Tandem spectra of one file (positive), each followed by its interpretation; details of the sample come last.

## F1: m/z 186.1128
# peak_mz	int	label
169.1050	142
169.0858	95	C9H13O3+ (loss of NH3)
168.1019	1000	C9H14NO2+ (loss of H2O)
163.9401	168
155.0339	393
151.0755	115	C9H11O2+ (loss of H2O + NH3)
141.0550	87	C7H9O3+ (loss of C2H7N)
140.1072	413	C8H14NO+ (loss of CH2O2)
139.0756	190	C8H11O2+ (loss of CH5NO)
128.9509	106
127.0390	195	C6H7O3+ (loss of C3H9N)
126.0915	312	C7H12NO+ (loss of C2H4O2)
124.0758	236	C7H10NO+ (loss of C2H6O2)
123.0806	180	C8H11O+ (loss of CH5NO2)
111.0805	110	C7H11O+ (loss of C2H5NO2)
109.0649	220	C7H9O+ (loss of C2H7NO2)
105.9348	149
100.0755	109	C5H10NO+ (loss of C4H6O2)
90.9477	89
83.0856	111	C6H11+
81.0700	115	C6H9+
55.9348	151
Call: Composition C9H16NO3+; not identified further. Confidence 0.99. tR 2.0 min.

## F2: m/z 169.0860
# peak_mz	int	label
169.0860	236	precursor
152.0707	85
151.0753	218	C9H11O2+ (loss of H2O)
146.0301	133
141.0548	117	C7H9O3+ (loss of C2H4)
128.0195	222
125.0598	130	C7H9O2+ (loss of C2H4O)
124.0839	108
124.0758	435
123.0806	1000	C8H11O+ (loss of CH2O2)
113.0598	74	C6H9O2+ (loss of C3H4O)
111.0441	187	C6H7O2+ (loss of C3H6O)
109.0649	583	C7H9O+ (loss of C2H4O2)
109.0284	71	C6H5O2+ (loss of C3H8O)
105.0699	109	C8H9+ (loss of CH2O2 + H2O)
100.1120	102
97.0648	109	C6H9O+ (loss of C3H4O2)
95.0855	542	C7H11+ (loss of C2H2O3)
81.0700	372	C6H9+ (loss of C3H4O3)
79.0543	146	C6H7+ (loss of C3H6O3)
69.0337	69	C4H5O+
67.0545	84	C5H7+
Call: Ion C9H13O3+, likely [M+H]+ of C9H12O3; structure open. Confidence 0.87. tR 1.7 min.

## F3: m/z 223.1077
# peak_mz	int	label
223.1076	1000	precursor
206.0814	13	C11H12NO3+ (loss of NH3)
205.0972	24	C11H13N2O2+ (loss of H2O)
200.9728	18
195.1128	10	C10H15N2O2+ (loss of CO)
194.0814	43	C10H12NO3+ (loss of CH3N)
181.1055	29
180.1020	236	C10H14NO2+ (loss of HNCO)
177.9566	12
176.0708	37	C10H10NO2+ (loss of CH5NO)
163.0865	11	C9H11N2O+ (loss of C2H4O2)
162.0913	69	C10H12NO+ (loss of CH3NO2)
155.9746	18
150.0915	32	C9H12NO+ (loss of C2H3NO2)
124.0588	22
123.0554	217	C6H7N2O+
101.0598	77	C5H9O2+
95.0603	11	C5H7N2+
83.0492	20	C5H7O+
80.0496	28	C5H6N+
68.0498	14	C4H6N+
55.0547	60	C4H7+
Call: Composition C11H15N2O3+; not identified further. Confidence 0.95. tR 2.0 min.

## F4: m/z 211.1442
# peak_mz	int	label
211.1443	1000	precursor
195.0657	55
194.1373	118
193.1339	865	C11H17N2O+ (loss of H2O)
193.0977	73
167.0700	80
166.0864	57	C9H12NO2+ (loss of C2H7N)
165.1387	107	C10H17N2+ (loss of CH2O2)
165.1027	83	C9H13N2O+ (loss of C2H6O)
163.0387	99
155.0703	156
149.0962	56	C10H13O+ (loss of CH6N2O)
149.0598	203
140.0472	107
110.0601	102	C6H8NO+
109.0649	56	C7H9O+
107.0492	70	C7H7O+
105.0335	91	C7H5O+
99.0440	56	C5H7O2+
81.0336	82	C5H5O+
59.0496	97	C3H7O+
55.0547	73	C4H7+
Call: Composition C11H19N2O2+; not identified further. Confidence 0.96. tR 2.1 min.

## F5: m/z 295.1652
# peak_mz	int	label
295.1650	1000	precursor
195.1131	286	C10H15N2O2+
177.1023	27	C10H13N2O+
150.0775	24
143.0705	37	C7H11O3+
137.0793	32
136.0759	351	C8H10NO+
133.0861	25
133.0762	30	C8H9N2+
118.0862	40	C5H12NO2+
116.0707	81	C5H10NO2+
103.0389	69	C4H7O3+
101.0597	111	C5H9O2+
98.0600	52	C5H8NO+
96.0443	212	C5H6NO+
95.0604	32	C5H7N2+
89.0597	60
87.0440	41	C4H7O2+
86.0965	32	C5H12N+
83.0492	49	C5H7O+
72.0810	92	C4H10N+
55.0547	70	C4H7+
Call: Composition C15H23N2O4+; not identified further. Confidence 0.98. tR 2.0 min.
Candidates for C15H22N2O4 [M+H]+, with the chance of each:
- 8% CC(C)C(NC(=O)CCCCn1ccccc1=O)C(=O)O
- 4% H-Tyr-Ile-OH, CCC(C)C(NC(=O)C(N)Cc1ccc(O)cc1)C(=O)O
- 88% none of these

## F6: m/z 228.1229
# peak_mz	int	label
211.1163	109
211.0607	112
210.1126	1000	C11H16NO3+ (loss of H2O)
210.0763	86
193.0500	82
183.0654	545	C9H11O4+ (loss of C2H7N)
182.1177	83	C10H16NO2+ (loss of CH2O2)
182.0814	66	C9H12NO3+ (loss of C2H6O)
166.1228	56	C10H16NO+ (loss of CH2O3)
166.0862	96	C9H12NO2+ (loss of C2H6O2)
165.0546	227	C9H9O3+ (loss of C2H9NO)
149.0596	59	C9H9O2+ (loss of C2H9NO2)
144.1020	135	C7H14NO2+ (loss of C4H4O2)
140.0709	63	C7H10NO2+ (loss of C4H8O2)
128.0709	76	C6H10NO2+
116.0708	280	C5H10NO2+
110.0602	99	C6H8NO+
105.0699	151	C8H9+
101.0598	67	C5H9O2+
100.0756	119	C5H10NO+
86.0965	202	C5H12N+
70.0654	63	C4H8N+
Call: Ion C11H18NO4+, likely [M+H]+ of C11H17NO4; structure open. Confidence 0.86. tR 1.6 min.

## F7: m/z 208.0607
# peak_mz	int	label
208.0607	174	precursor
184.9698	43
181.0972	29
168.0655	102
164.0702	24
163.1227	62
163.0583	111
162.0548	1000	C9H8NO2+ (loss of CH2O2)
131.0854	22
122.0602	51	C7H8NO+ (loss of C3H2O3)
109.0762	26
87.0440	61	C4H7O2+
84.9595	21
70.0653	43
59.0495	55
Call: Composition C10H10NO4+; not identified further. Confidence 0.99. tR 1.8 min.

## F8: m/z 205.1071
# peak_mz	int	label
189.0551	46
188.0705	49
187.0969	248	C9H15O4+ (loss of H2O)
170.0894	51
169.0858	376	C9H13O3+ (loss of 2 H2O)
163.9404	67
161.0601	42
151.0755	536	C9H11O2+ (loss of 3 H2O)
149.0957	53
147.0805	43
141.0913	218	C8H13O2+ (loss of CH2O2 + H2O)
133.0651	72	C9H9O+ (loss of H8O4)
124.0841	114
123.0806	1000	C8H11O+ (loss of CH6O4)
116.0529	76
109.0648	123	C7H9O+ (loss of C2H8O4)
105.0700	92	C8H9+
97.0283	46	C5H5O2+
95.0855	160	C7H11+
90.9766	49
81.0700	132	C6H9+
79.0544	83	C6H7+
Call: Ion C9H17O5+, likely [M+H]+ of C9H16O5; structure open. Confidence 0.96. tR 1.8 min.

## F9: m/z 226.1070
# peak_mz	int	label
226.1071	1000	precursor
210.1127	414
209.0819	245	C11H13O4+ (loss of NH3)
208.0972	385	C11H14NO3+ (loss of H2O)
198.0765	340	C9H12NO4+ (loss of C2H4)
182.0815	563	C9H12NO3+ (loss of C2H4O)
180.1020	364	C10H14NO2+ (loss of CH2O2)
180.0657	799	C9H10NO3+ (loss of C2H6O)
167.0702	320	C9H11O3+ (loss of C2H5NO)
152.0705	301	C8H10NO2+ (loss of C3H6O2)
149.0961	207	C10H13O+ (loss of CH3NO3)
138.0552	249	C7H8NO2+ (loss of C4H8O2)
134.0603	314	C8H8NO+ (loss of C3H8O3)
127.1119	231	C8H15O+ (loss of C3HNO3)
126.0551	322	C6H8NO2+
125.0235	677	C6H5O3+
123.0805	266	C8H11O+
121.1012	216	C9H13+
109.1013	790	C8H13+
93.0699	203	C7H9+
86.0964	254	C5H12N+
71.0495	210	C4H7O+
Call: Composition C11H16NO4+; not identified further. Confidence 1.00. tR 2.1 min.

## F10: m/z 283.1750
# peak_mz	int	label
283.1770	70	precursor
177.1121	71	C8H17O4+ from *CCOCCOCCOCCO
134.0894	39
133.0861	443	C6H13O3+ from *CCOCCOCCO
90.0630	50
89.0597	1000	C4H9O2+ from *CCOCCO
Call: Putatively Hexaethylene glycol (C12H26O7, [M+H]+): OCCOCCOCCOCCOCCOCCO No standard was run, so an isomer is possible. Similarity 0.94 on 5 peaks. tR 1.9 min.

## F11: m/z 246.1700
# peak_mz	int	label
230.0812	38
224.9275	23
202.1439	24
188.0708	181
184.1333	121	C10H18NO2+ (loss of C2H6O2)
183.1017	73	C10H15O3+ (loss of C2H9NO)
174.0915	21
166.1228	33
165.0909	26
156.0807	100
146.0602	62
132.1021	30
124.0871	41
87.0998	118
86.0964	1000	C5H12N+
69.0701	52	C5H9+
60.0812	72	C3H10N+
Call: Composition C12H24NO4+; not identified further. Class: Carboxylic acids and derivatives. Confidence 0.99. tR 1.7 min.

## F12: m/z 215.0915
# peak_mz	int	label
198.1130	109
197.0924	108
197.0820	92
181.0862	129
179.0705	247	C10H11O3+ (loss of 2 H2O)
170.0812	87
169.0971	113
169.0860	111	C9H13O3+ (loss of CH2O2)
151.0754	493	C9H11O2+ (loss of CH2O2 + H2O)
115.0754	224	C6H11O2+
113.0598	159	C6H9O2+
107.0856	115	C8H11+
101.0597	182	C5H9O2+
101.0234	266	C4H5O3+
100.0757	174
99.0440	1000	C5H7O2+
97.0648	386	C6H9O+
95.0490	121	C6H7O+
86.0601	92
82.0651	88
71.0495	97	C4H7O+
69.0702	249	C5H9+
Call: Composition C10H15O5+; not identified further. Confidence 0.99. tR 1.6 min.

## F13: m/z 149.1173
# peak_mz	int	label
146.0301	43
132.0039	56
130.9666	92
128.0194	533
123.0805	41
122.0195	55
118.0351	41
110.0088	130
107.9505	41
105.0699	42
105.0336	98
105.0033	74
100.0243	215
89.9398	44
86.9927	49
84.0444	145
82.0139	69
74.0684	50
73.0650	1000	C4H9O+ (loss of C3H8O2)
59.0496	590	C3H7O+ (loss of C4H10O2)
57.0339	42	C3H5O+ (loss of C4H12O2)
56.0500	43
Call: Ion C7H17O3+, likely [M+H]+ of C7H16O3; structure open. Confidence 0.98. tR 1.8 min.

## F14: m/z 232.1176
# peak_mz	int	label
216.0945	31
215.0912	224	C10H15O5+ (loss of NH3)
208.9552	23
197.0811	265	C10H13O4+ (loss of H2O + NH3)
188.0707	179
180.0737	33
179.0704	219	C10H11O3+ (loss of 2 H2O + NH3)
169.0860	23
151.0754	199	C9H11O2+ (loss of CH7NO3)
146.0601	54
137.0598	25
115.0754	220	C6H11O2+
107.0854	22
102.0550	151
101.0234	106	C4H5O3+
100.0474	52
99.0440	1000	C5H7O2+
97.0648	180	C6H9O+
86.0964	22
72.0810	38
71.0494	36
69.0702	85	C5H9+
Call: Ion C10H18NO5+, likely [M+NH4]+ of C10H14O5; structure open. Confidence 0.97. tR 1.6 min.
Candidates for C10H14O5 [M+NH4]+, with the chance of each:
- 21% 5-(2-methyl-5-oxooxolan-2-yl)-4-oxopentanoic acid, CC1(CC(=O)CCC(=O)O)CCC(=O)O1
- 12% O=C1CCC(=O)OC2(O)CCCCC2O1
- 5% CC1OC(=O)CCC(=O)CC(O)C2OC12
- 4% CC(=O)CCC(=O)CC(=O)CCC(=O)O (in silico)
- 3% CC12CCCC(CCC(=O)O)(O1)C(=O)O2
- 55% none of these

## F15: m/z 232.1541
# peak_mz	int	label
215.0916	170
210.9512	145
208.9547	352
202.1079	287	C9H16NO4+ (loss of C2H6)
197.1177	413	C11H17O3+ (loss of H2O + NH3)
197.0815	143
179.1067	953	C11H15O2+ (loss of 2 H2O + NH3)
161.0962	142	C11H13O+ (loss of H9NO3)
143.1069	150	C8H15O2+ (loss of C3H7NO2)
134.0966	501
133.0760	226
124.0761	178
123.0803	125	C8H11O+
115.0758	182	C6H11O2+
111.0441	212	C6H7O2+
104.0706	1000
101.0599	320	C5H9O2+
99.0441	360	C5H7O2+
86.0964	270
85.0648	134	C5H9O+
81.0336	131	C5H5O+
72.0811	166
Call: Composition C11H22NO4+; not identified further. Confidence 0.97. tR 1.9 min.

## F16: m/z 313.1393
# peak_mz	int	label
295.1281	92	C14H19N2O5+ (loss of H2O)
279.1060	92
278.1021	545	C14H16NO5+ (loss of H2O + NH3)
277.1180	101	C14H17N2O4+ (loss of 2 H2O)
261.0950	107
260.0916	569	C14H14NO4+ (loss of 2 H2O + NH3)
253.1183	160	C12H17N2O4+ (loss of C2H4O2)
250.1068	154	C13H16NO4+ (loss of CH5NO2)
237.0951	137
236.0916	1000	C12H14NO4+ (loss of C2H7NO2)
235.1075	223	C12H15N2O3+ (loss of C2H6O3)
232.0964	72	C13H14NO3+ (loss of CH7NO3)
218.0811	248	C12H12NO3+ (loss of C2H9NO3)
217.0972	111	C12H13N2O2+ (loss of C2H8O4)
208.0969	473	C11H14NO3+
196.0969	94	C10H14NO3+
192.1021	256	C11H14NO2+
190.0867	64	C11H12NO2+
180.1023	69	C10H14NO2+
166.0862	123	C9H12NO2+
162.0912	97	C10H12NO+
101.0598	89	C5H9O2+
Call: Ion C14H21N2O6+, likely [M+H]+ of C14H20N2O6; structure open. Confidence 0.84. tR 1.9 min.

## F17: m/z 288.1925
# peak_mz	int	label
272.0920	26
171.1129	132	C8H15N2O2+
161.0960	24
144.1212	107
143.1180	1000	C7H15N2O+
130.0502	38
129.1024	71	C6H13N2O+
124.0761	22
118.0863	74	C5H12NO2+
117.0742	54
116.0707	133	C5H10NO2+
106.0046	24
101.0597	30
90.9766	43
87.0999	33
86.0965	264	C5H12N+
84.0808	26
75.0554	127	C2H7N2O+
72.0811	141	C4H10N+
70.0654	45	C4H8N+
69.0701	23
55.0547	23
Call: Ion C13H26N3O4+, likely [M+H]+ of C13H25N3O4; structure open. Confidence 0.96. tR 1.9 min.
Candidates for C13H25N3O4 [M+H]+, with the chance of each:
- 23% Gly-Ile-Val, CCC(C)C(NC(=O)CN)C(=O)NC(C(=O)O)C(C)C
- 7% Gly-Leu-Val, CC(C)CC(NC(=O)CN)C(=O)NC(C(=O)O)C(C)C
- 70% none of these

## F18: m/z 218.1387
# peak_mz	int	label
184.1052	124
183.1018	1000	C10H15O3+ (loss of H2O + NH3)
166.0941	27
165.0911	263	C10H13O2+ (loss of 2 H2O + NH3)
155.1067	104	C9H15O2+ (loss of CH5NO2)
147.0807	26
141.0911	40
137.0965	61	C9H13O+ (loss of CH7NO3)
127.0756	56	C7H11O2+ (loss of C3H9NO2)
125.0597	29
123.0806	77	C8H11O+ (loss of C2H9NO3)
99.0441	249	C5H7O2+
95.0855	23
93.0700	29
Call: Ion C10H20NO4+, likely [M+NH4]+ of C10H16O4; structure open. Confidence 0.99. tR 1.7 min.
Candidates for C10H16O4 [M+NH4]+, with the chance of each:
- 18% 6,9-dioxo-decanoic acid, CC(=O)CCC(=O)CCCCC(=O)O
- 82% none of these

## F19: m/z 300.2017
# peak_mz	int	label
284.1783	52
283.1750	296	C12H27O7+ (loss of NH3)
239.1489	25
195.1230	22
177.1123	122
134.0894	31
133.0861	517	C6H13O3+ from *CCOCCOCCO
116.0707	25
90.0630	50
89.0597	1000	C4H9O2+ from *CCOCCO
Call: Hexaethylene glycol, OCCOCCOCCOCCOCCOCCO; C12H26O7, [M+NH4]+. No standard was run. Confidence 0.94. tR 1.9 min.
Candidates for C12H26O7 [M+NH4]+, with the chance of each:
- 94% Hexaethylene glycol, OCCOCCOCCOCCOCCOCCO
- 6% none of these

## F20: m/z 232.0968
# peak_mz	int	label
232.0967	1000	precursor
217.0710	6
215.0909	8
208.9549	12
197.0812	17
196.1703	10
188.0708	118	C11H10NO2+ (loss of C2H4O)
186.0913	6	C12H12NO+ (loss of CH2O2)
179.0700	9	C10H11O3+ (loss of C3H3N)
169.0860	6
158.1174	7
151.0753	9	C9H11O2+ (loss of C4H3NO)
151.0625	7
146.0602	31	C9H8NO+ (loss of C4H6O2)
115.0754	15
102.0550	155	C4H8NO2+
99.0440	35	C5H7O2+
97.0649	6	C6H9O+
95.0490	10	C6H7O+
86.0964	12
74.0601	6
69.0701	7	C5H9+
Call: Best ion formula, uncertain: C13H14NO3+. Confidence 0.51. tR 1.6 min.
